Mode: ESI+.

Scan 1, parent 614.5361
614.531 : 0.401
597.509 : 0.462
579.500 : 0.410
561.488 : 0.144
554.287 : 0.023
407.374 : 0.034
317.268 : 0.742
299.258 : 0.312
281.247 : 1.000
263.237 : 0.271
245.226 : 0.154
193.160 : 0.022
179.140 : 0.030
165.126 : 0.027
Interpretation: Likely formula C36H68O6 ([M+NH4]+, ion C36H72NO6+). Observed at 179 s.
Annotated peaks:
  614.531 = precursor
  597.509 = C36H69O6+
  579.500 = C36H67O5+
  561.488 = C36H65O4+
  317.268 = C18H37O4+
  299.258 = C18H35O3+
  281.247 = C18H33O2+
  263.237 = C18H31O+
  245.226 = C18H29+

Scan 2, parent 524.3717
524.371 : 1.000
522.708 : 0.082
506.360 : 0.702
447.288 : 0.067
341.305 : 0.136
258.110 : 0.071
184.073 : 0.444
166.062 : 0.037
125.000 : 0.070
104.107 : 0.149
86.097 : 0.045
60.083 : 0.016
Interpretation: Lipid: LPC 18:0 (C26H54NO7P, [M+H]+). Observed at 148 s.
Annotated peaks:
  524.371 = precursor
  506.360 = C26H53NO6P+
  447.288 = C23H44O6P+
  341.305 = C21H41O3+
  258.110 = C8H21NO6P+
  184.073 = C5H15NO4P+
  166.062 = C5H13NO3P+
  125.000 = C2H6O4P+
  104.107 = C5H14NO+
  86.097 = C5H12N+

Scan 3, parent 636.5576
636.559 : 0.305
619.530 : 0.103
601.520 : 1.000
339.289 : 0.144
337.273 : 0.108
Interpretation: Likely formula C39H70O5 ([M+NH4]+, ion C39H74NO5+). Likely class: Glycerolipids. Observed at 471 s.
Annotated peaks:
  636.559 = precursor
  619.530 = C39H71O5+
  601.520 = C39H69O4+
  339.289 = C21H39O3+
  337.273 = C21H37O3+

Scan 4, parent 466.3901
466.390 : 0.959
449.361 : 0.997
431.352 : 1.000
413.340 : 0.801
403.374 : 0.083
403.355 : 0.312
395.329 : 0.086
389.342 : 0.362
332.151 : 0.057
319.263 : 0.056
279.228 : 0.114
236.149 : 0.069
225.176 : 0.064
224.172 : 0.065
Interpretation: Best ion formula, uncertain: C28H52NO4+. Observed at 108 s.
Annotated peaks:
  466.390 = precursor
  449.361 = C28H49O4+
  431.352 = C28H47O3+
  413.340 = C28H45O2+
  403.355 = C27H47O2+
  395.329 = C28H43O+
  389.342 = C26H45O2+
  319.263 = C21H35O2+

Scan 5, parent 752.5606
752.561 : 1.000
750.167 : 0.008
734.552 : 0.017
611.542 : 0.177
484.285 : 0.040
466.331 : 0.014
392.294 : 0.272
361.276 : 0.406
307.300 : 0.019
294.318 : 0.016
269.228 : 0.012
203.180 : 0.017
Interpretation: Lipid PE O-38:5 (C43H78NO7P, [M+H]+); chains and positions are not fixed. Observed at 444 s.
Annotated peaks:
  752.561 = precursor
  734.552 = C43H77NO6P+
  611.542 = C41H71O3+
  307.300 = C21H39O+
  203.180 = C15H23+

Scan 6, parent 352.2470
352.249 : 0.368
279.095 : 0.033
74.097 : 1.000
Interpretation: Composition C20H34NO4+; not identified further. Observed at 680 s.
Annotated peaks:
  352.249 = precursor
  74.097 = C4H12N+

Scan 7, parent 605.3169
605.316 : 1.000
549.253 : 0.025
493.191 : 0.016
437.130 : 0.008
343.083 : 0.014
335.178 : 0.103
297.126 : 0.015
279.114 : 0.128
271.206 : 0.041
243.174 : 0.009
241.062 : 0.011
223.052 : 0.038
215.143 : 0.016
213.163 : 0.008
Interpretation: Bis (2,4-di-tert-butylphenyl) pentaerythritol diphosphite, C33H50O6P2, [M+H]+, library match (level 2). SMILES C1OP(Oc2ccc(C(C)(C)C)cc2C(C)(C)C)OCC12COP(Oc1ccc(C(C)(C)C)cc1C(C)(C)C)OC2. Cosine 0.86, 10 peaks. Observed at 446 s.
Annotated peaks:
  605.316 = precursor
  335.178 = C19H28O3P+
  279.114 = C15H20O3P+
  271.206 = C19H27O+
  243.174 = C17H23O+
  223.052 = C11H12O3P+
  215.143 = C15H19O+
  213.163 = C16H21+

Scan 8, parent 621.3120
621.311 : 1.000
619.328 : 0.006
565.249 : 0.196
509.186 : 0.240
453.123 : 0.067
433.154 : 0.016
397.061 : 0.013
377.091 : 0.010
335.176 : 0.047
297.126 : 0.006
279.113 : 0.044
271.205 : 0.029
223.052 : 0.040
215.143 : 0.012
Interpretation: Likely formula C33H50O7P2 ([M+H]+, ion C33H51O7P2+). Likely class: Benzene and substituted derivatives. Observed at 293 s.
Chance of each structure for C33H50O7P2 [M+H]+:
  CC(C)(C)c1ccc(OP2OCC3(CO2)COP(=O)(Oc2ccc(C(C)(C)C)cc2C(C)(C)C)OC3)c(C(C)(C)C)c1 0.30
  CC(C)(C)c1ccc(OP2(=O)OCC3(CO2)COP(=O)(c2ccc(C(C)(C)C)cc2C(C)(C)C)OC3)c(C(C)(C)C)c1 (in silico) 0.04
  something else 0.66
Annotated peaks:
  621.311 = precursor
  565.249 = C29H43O7P2+
  509.186 = C25H35O7P2+
  453.123 = C21H27O7P2+
  433.154 = C19H31O7P2+
  397.061 = C17H19O7P2+
  271.205 = C19H27O+
  223.052 = C11H12O3P+
  215.143 = C15H19O+

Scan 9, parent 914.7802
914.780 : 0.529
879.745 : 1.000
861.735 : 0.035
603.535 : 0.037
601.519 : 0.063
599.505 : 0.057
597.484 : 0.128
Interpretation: Likely formula C57H100O7 ([M+NH4]+, ion C57H104NO7+). Likely class: Glycerolipids. Observed at 550 s.
Annotated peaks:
  914.780 = precursor
  879.745 = C57H99O6+
  601.519 = C39H69O4+
  599.505 = C39H67O4+
  597.484 = C39H65O4+

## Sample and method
Study design: Serum from people with fatty liver disease (NAFLD/NASH) was collected at baseline and after 1 and 12 months of subcutaneous leptin treatment. The study asks how the serum metabolome changes during leptin administration.
Run type: pooled QC
Method: positive mode QTOF
Project: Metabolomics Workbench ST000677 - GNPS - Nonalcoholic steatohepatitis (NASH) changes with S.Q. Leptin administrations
